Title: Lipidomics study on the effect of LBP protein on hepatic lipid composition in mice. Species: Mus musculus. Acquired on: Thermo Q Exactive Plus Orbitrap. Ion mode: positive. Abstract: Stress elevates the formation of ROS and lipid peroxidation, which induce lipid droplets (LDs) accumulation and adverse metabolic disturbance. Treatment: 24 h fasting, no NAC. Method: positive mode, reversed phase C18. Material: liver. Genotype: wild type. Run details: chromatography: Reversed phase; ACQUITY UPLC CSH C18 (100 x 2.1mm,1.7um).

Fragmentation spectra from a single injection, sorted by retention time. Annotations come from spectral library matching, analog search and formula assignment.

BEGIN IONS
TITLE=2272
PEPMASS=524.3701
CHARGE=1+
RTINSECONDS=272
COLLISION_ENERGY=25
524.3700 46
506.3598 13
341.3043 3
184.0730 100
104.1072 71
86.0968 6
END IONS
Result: Fragments are those of a lysophosphatidylcholine. Mass fits LPC 18:0, C26H54NO7P, as [M+H]+.
Fragment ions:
  86.0968 = C5H12N+
  104.1072 = C5H14NO+
  184.0730 = C5H15NO4P+
  506.3598 = C26H53NO6P+ (H2O lost)
  524.3700 = C26H55NO7P+ precursor

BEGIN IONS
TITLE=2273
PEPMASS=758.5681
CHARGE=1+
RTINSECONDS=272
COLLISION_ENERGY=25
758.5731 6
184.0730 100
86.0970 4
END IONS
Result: [M+H]+ of PC 34:2, C42H80NO8P. (p = 0.99).
Fragment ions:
  86.0970 = C5H12N+
  184.0730 = C5H15NO4P+
  758.5731 = C42H81NO8P+ precursor

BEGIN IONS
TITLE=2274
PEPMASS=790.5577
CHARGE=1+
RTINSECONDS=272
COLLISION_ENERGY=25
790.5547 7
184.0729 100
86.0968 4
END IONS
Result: Likely formula C42H80NO10P ([M+H]+, ion C42H81NO10P+). Class: Glycerophospholipids. (p = 0.94).
Fragment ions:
  86.0968 = C5H12N+
  184.0729 = C5H15NO4P+
  790.5547 = C42H81NO10P+ precursor

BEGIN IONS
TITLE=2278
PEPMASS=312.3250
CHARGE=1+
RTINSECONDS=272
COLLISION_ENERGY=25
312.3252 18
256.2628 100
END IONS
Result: Composition C20H42NO+; not identified further. (p = 0.98).
Fragment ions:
  256.2628 = C16H34NO+ (C4H8 lost)
  312.3252 = C20H42NO+ precursor

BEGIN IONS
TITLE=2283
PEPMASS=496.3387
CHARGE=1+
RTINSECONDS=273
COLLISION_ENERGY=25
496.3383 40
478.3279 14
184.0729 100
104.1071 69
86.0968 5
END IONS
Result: Lipid: LPC 16:0 (C24H50NO7P, [M+H]+).
Fragment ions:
  86.0968 = C5H12N+
  104.1071 = C5H14NO+
  184.0729 = C5H15NO4P+
  478.3279 = C24H49NO6P+ (H2O lost)
  496.3383 = C24H51NO7P+ precursor

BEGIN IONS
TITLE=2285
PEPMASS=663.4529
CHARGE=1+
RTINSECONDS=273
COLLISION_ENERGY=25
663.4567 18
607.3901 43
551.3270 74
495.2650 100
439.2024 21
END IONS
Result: [M+H]+, C42H63O4P, CC(C)(C)c1ccc(OP(=O)(Oc2ccc(C(C)(C)C)cc2C(C)(C)C)Oc2ccc(C(C)(C)C)cc2C(C)(C)C)c(C(C)(C)C)c1, Tris(2,4-di-tert-butylphenyl)phosphate [level 2]. Belongs to Organic acids and derivatives > Organic phosphoric acids and derivatives.
Fragment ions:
  439.2024 = C26H32O4P+
  495.2650 = C30H40O4P+
  551.3270 = C34H48O4P+
  607.3901 = C38H56O4P+ (C4H8 lost)
  663.4567 = C42H64O4P+ precursor

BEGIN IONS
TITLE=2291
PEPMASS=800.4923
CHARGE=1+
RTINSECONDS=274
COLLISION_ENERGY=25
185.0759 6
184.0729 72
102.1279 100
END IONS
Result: Unassigned.

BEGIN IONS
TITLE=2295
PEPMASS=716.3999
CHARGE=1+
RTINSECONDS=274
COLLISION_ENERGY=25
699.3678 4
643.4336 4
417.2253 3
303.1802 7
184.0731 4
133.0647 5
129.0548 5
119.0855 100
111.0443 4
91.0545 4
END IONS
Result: Not annotated.

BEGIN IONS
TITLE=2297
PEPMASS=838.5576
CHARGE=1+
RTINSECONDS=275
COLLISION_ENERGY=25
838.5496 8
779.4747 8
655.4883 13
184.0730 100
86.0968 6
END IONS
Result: Composition C46H81NO10P+; not identified further. Class: Glycerophospholipids. (p = 0.97).
Fragment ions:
  86.0968 = C5H12N+
  184.0730 = C5H15NO4P+

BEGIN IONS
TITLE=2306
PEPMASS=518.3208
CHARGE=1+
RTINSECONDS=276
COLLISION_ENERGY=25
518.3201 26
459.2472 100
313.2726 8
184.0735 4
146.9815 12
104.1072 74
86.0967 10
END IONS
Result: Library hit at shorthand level: LPC 16:0 | C24H50NO7P | [M+Na]+. Belongs to lysophosphatidylcholine.
Fragment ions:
  86.0967 = C5H12N+
  104.1072 = C5H14NO+
  146.9815 = C2H5NaO4P+
  459.2472 = C21H41NaO7P+ (C3H9N lost)
  518.3201 = C24H50NNaO7P+ precursor

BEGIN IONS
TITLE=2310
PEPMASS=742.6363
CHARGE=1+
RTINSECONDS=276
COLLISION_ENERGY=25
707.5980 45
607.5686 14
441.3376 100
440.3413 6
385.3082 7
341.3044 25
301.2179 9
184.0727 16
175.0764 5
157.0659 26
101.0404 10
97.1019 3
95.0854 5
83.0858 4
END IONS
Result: Lipid: DG 18:0_26:6 (C47H80O5, [M+NH4]+). Double-bond positions are not determined.
Fragment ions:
  95.0854 = C7H11+
  157.0659 = C11H9O+
  175.0764 = C11H11O2+
  301.2179 = C20H29O2+
  341.3044 = C21H41O3+
  441.3376 = C29H45O3+
  607.5686 = C39H75O4+
  707.5980 = C47H79O4+ (H2O + NH3 lost)

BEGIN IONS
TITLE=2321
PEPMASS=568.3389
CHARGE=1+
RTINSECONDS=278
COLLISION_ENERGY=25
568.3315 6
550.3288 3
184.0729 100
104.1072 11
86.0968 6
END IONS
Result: Lipid: LPC 22:6 (C30H50NO7P, [M+H]+).
Fragment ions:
  86.0968 = C5H12N+
  104.1072 = C5H14NO+
  184.0729 = C5H15NO4P+

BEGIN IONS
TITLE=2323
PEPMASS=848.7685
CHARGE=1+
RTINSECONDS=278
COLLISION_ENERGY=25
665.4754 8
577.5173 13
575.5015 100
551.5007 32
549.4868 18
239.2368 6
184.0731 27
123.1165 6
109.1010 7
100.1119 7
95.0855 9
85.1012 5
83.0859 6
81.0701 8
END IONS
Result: Lipid: TG 50:2 (C53H98O6, [M+NH4]+).
Fragment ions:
  81.0701 = C6H9+
  83.0859 = C6H11+
  85.1012 = C6H13+
  95.0855 = C7H11+
  100.1119 = C6H14N+
  109.1010 = C8H13+
  123.1165 = C9H15+
  239.2368 = C16H31O+
  549.4868 = C35H65O4+
  577.5173 = C37H69O4+

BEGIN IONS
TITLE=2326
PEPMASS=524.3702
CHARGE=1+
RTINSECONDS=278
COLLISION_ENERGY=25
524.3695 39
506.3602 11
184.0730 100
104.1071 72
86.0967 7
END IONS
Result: lysophosphatidylcholine; LPC 18:0; C26H54NO7P; [M+H]+. Branching and the place of the chain on the backbone are not determined.
Fragment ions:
  86.0967 = C5H12N+
  104.1071 = C5H14NO+
  184.0730 = C5H15NO4P+
  506.3602 = C26H53NO6P+ (H2O lost)
  524.3695 = C26H55NO7P+ precursor

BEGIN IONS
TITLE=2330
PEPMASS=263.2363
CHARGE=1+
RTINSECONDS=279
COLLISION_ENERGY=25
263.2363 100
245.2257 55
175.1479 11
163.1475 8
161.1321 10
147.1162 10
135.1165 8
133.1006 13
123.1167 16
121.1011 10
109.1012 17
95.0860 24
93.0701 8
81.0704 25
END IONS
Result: Composition C18H31O+; not identified further. Class: Fatty Acyls. May be an in-source fragment. (p = 1.00).
Fragment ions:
  81.0704 = C6H9+
  93.0701 = C7H9+
  95.0860 = C7H11+
  109.1012 = C8H13+
  121.1011 = C9H13+
  123.1167 = C9H15+
  133.1006 = C10H13+
  135.1165 = C10H15+
  147.1162 = C11H15+
  161.1321 = C12H17+
  163.1475 = C12H19+
  175.1479 = C13H19+ (C5H12O lost)
  245.2257 = C18H29+ (H2O lost)
  263.2363 = C18H31O+ precursor

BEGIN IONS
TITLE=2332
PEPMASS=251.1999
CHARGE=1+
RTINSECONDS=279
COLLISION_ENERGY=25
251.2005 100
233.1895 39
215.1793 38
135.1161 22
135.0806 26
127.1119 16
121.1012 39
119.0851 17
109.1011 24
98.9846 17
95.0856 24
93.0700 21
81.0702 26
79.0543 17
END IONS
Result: Composition C16H27O2+; not identified further. (p = 1.00).
Fragment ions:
  79.0543 = C6H7+
  81.0702 = C6H9+
  93.0700 = C7H9+
  95.0856 = C7H11+
  109.1011 = C8H13+
  119.0851 = C9H11+
  121.1012 = C9H13+
  127.1119 = C8H15O+
  135.0806 = C9H11O+
  135.1161 = C10H15+
  215.1793 = C16H23+ (2 H2O lost)
  233.1895 = C16H25O+ (H2O lost)
  251.2005 = C16H27O2+ precursor

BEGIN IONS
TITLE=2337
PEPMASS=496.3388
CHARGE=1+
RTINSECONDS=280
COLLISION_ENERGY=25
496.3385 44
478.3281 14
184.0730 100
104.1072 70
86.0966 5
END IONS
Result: LPC 16:0, C24H50NO7P, [M+H]+; lysophosphatidylcholine by its class-specific fragments. Branching and the place of the chain on the backbone are not determined.
Fragment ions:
  86.0966 = C5H12N+
  104.1072 = C5H14NO+
  184.0730 = C5H15NO4P+
  478.3281 = C24H49NO6P+ (H2O lost)
  496.3385 = C24H51NO7P+ precursor

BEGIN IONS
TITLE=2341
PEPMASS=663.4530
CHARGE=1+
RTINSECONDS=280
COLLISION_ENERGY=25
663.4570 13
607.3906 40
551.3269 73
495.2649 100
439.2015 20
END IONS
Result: [M+H]+, C42H63O4P, CC(C)(C)c1ccc(OP(=O)(Oc2ccc(C(C)(C)C)cc2C(C)(C)C)Oc2ccc(C(C)(C)C)cc2C(C)(C)C)c(C(C)(C)C)c1, Tris(2,4-di-tert-butylphenyl)phosphate [level 2]. Compound class: Organic acids and derivatives / Organic phosphoric acids and derivatives.
Fragment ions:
  495.2649 = C30H40O4P+
  551.3269 = C34H48O4P+
  607.3906 = C38H56O4P+ (C4H8 lost)
  663.4570 = C42H64O4P+ precursor

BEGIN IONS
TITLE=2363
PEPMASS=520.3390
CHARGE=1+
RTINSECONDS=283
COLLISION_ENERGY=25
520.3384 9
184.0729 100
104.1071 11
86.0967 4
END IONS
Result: lysophosphatidylcholine; LPC 18:2; C26H50NO7P; [M+H]+.
Fragment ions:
  104.1071 = C5H14NO+
  184.0729 = C5H15NO4P+
  520.3384 = C26H51NO7P+ precursor

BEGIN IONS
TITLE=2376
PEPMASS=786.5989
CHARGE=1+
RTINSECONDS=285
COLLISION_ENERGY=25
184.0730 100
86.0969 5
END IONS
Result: Fragments are those of a phosphatidylcholine. Mass fits PC 36:2, C44H84NO8P, as [M+H]+.
Fragment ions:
  86.0969 = C5H12N+
  184.0730 = C5H15NO4P+

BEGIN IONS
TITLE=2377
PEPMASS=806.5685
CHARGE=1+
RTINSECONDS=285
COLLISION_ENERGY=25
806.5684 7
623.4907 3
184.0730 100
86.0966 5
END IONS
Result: Lipid: PC 38:6 (C46H80NO8P, [M+H]+).
Fragment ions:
  86.0966 = C5H12N+
  184.0730 = C5H15NO4P+
  806.5684 = C46H81NO8P+ precursor

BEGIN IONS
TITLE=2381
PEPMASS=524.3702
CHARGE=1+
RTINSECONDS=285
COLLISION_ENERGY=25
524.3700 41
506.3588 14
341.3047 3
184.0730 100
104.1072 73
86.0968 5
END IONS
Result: Lipid: LPC 18:0 (C26H54NO7P, [M+H]+).
Fragment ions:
  86.0968 = C5H12N+
  104.1072 = C5H14NO+
  184.0730 = C5H15NO4P+
  524.3700 = C26H55NO7P+ precursor

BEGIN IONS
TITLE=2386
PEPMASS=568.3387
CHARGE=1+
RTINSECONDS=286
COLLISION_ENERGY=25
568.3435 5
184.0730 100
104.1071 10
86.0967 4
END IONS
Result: Level 3: LPC 22:6 | C30H50NO7P | [M+H]+.
Fragment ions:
  86.0967 = C5H12N+
  104.1071 = C5H14NO+
  184.0730 = C5H15NO4P+
  568.3435 = C30H51NO7P+ precursor

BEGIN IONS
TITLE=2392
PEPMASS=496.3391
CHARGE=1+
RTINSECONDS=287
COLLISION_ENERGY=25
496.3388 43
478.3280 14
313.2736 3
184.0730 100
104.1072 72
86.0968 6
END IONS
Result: lysophosphatidylcholine; LPC 16:0; C24H50NO7P; [M+H]+. The spectrum gives chain length, not branching or attachment site.
Fragment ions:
  86.0968 = C5H12N+
  104.1072 = C5H14NO+
  184.0730 = C5H15NO4P+
  478.3280 = C24H49NO6P+ (H2O lost)
  496.3388 = C24H51NO7P+ precursor

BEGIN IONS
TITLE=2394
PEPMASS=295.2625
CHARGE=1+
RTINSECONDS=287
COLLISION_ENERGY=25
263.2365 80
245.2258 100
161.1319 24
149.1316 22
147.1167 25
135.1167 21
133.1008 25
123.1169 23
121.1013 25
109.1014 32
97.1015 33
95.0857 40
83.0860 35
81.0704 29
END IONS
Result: Composition C19H35O2+; not identified further. Class: Fatty Acyls. (p = 1.00).
Fragment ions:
  81.0704 = C6H9+
  83.0860 = C6H11+
  95.0857 = C7H11+
  97.1015 = C7H13+
  109.1014 = C8H13+
  121.1013 = C9H13+
  123.1169 = C9H15+
  133.1008 = C10H13+
  135.1167 = C10H15+
  147.1167 = C11H15+
  161.1319 = C12H17+
  245.2258 = C18H29+ (CH6O2 lost)
  263.2365 = C18H31O+ (CH4O lost)

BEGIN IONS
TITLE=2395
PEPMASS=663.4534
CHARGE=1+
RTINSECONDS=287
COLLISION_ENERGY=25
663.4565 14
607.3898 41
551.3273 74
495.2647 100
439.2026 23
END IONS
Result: Level 2: Tris(2,4-di-tert-butylphenyl)phosphate | C42H63O4P | [M+H]+ | CC(C)(C)c1ccc(OP(=O)(Oc2ccc(C(C)(C)C)cc2C(C)(C)C)Oc2ccc(C(C)(C)C)cc2C(C)(C)C)c(C(C)(C)C)c1. (Organic phosphoric acids and derivatives).
Fragment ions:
  439.2026 = C26H32O4P+
  495.2647 = C30H40O4P+
  551.3273 = C34H48O4P+
  607.3898 = C38H56O4P+ (C4H8 lost)
  663.4565 = C42H64O4P+ precursor

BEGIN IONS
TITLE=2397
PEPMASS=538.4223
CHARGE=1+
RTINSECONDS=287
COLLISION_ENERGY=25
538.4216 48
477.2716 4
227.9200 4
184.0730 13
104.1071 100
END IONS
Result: Likely formula C28H60NO6P ([M+H]+, ion C28H61NO6P+). (p = 0.97).
Fragment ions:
  104.1071 = C5H14NO+
  184.0730 = C5H15NO4P+
  538.4216 = C28H61NO6P+ precursor

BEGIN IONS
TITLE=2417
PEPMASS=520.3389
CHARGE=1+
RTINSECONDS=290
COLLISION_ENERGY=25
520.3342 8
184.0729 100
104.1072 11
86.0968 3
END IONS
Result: LPC 18:2, C26H50NO7P, [M+H]+; lysophosphatidylcholine by its class-specific fragments.
Fragment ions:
  104.1072 = C5H14NO+
  184.0729 = C5H15NO4P+

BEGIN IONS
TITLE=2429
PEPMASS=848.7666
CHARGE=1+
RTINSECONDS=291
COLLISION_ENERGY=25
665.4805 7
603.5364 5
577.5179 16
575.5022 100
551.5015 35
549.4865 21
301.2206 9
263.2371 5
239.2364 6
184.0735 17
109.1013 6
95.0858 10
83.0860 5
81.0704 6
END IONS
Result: triacylglycerol; TG 50:2; C53H98O6; [M+NH4]+. Sum composition; the individual chains are not resolved.
Fragment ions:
  81.0704 = C6H9+
  83.0860 = C6H11+
  95.0858 = C7H11+
  109.1013 = C8H13+
  239.2364 = C16H31O+
  263.2371 = C18H31O+
  549.4865 = C35H65O4+
  575.5022 = C37H67O4+
  577.5179 = C37H69O4+
  603.5364 = C39H71O4+

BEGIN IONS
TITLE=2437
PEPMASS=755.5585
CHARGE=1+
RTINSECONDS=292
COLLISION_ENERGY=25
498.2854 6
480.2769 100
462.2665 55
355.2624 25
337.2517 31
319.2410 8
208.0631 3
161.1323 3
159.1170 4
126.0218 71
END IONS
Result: No confident match or formula.

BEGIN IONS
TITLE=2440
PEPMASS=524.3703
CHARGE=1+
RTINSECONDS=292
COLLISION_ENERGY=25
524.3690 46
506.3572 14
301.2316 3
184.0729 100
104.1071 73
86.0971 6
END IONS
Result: [M+H]+ of LPC 18:0, C26H54NO7P (rule-based lipid annotation). Branching and the place of the chain on the backbone are not determined.
Fragment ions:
  86.0971 = C5H12N+
  104.1071 = C5H14NO+
  184.0729 = C5H15NO4P+
  524.3690 = C26H55NO7P+ precursor

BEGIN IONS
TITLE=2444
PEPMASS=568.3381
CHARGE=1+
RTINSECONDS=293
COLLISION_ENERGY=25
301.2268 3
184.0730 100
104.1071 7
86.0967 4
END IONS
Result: lysophosphatidylcholine; LPC 22:6; C30H50NO7P; [M+H]+.
Fragment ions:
  104.1071 = C5H14NO+
  184.0730 = C5H15NO4P+

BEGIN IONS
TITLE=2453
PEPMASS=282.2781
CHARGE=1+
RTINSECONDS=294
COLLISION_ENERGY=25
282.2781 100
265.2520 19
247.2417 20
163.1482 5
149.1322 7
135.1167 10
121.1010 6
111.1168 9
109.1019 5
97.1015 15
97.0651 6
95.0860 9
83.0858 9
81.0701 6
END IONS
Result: Composition C18H36NO+; not identified further. Class: Fatty Acyls. (p = 1.00).
Fragment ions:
  81.0701 = C6H9+
  83.0858 = C6H11+
  95.0860 = C7H11+
  97.0651 = C6H9O+
  97.1015 = C7H13+
  109.1019 = C8H13+
  111.1168 = C8H15+
  121.1010 = C9H13+
  135.1167 = C10H15+
  149.1322 = C11H17+
  247.2417 = C18H31+ (H2O + NH3 lost)
  265.2520 = C18H33O+ (NH3 lost)
  282.2781 = C18H36NO+ precursor
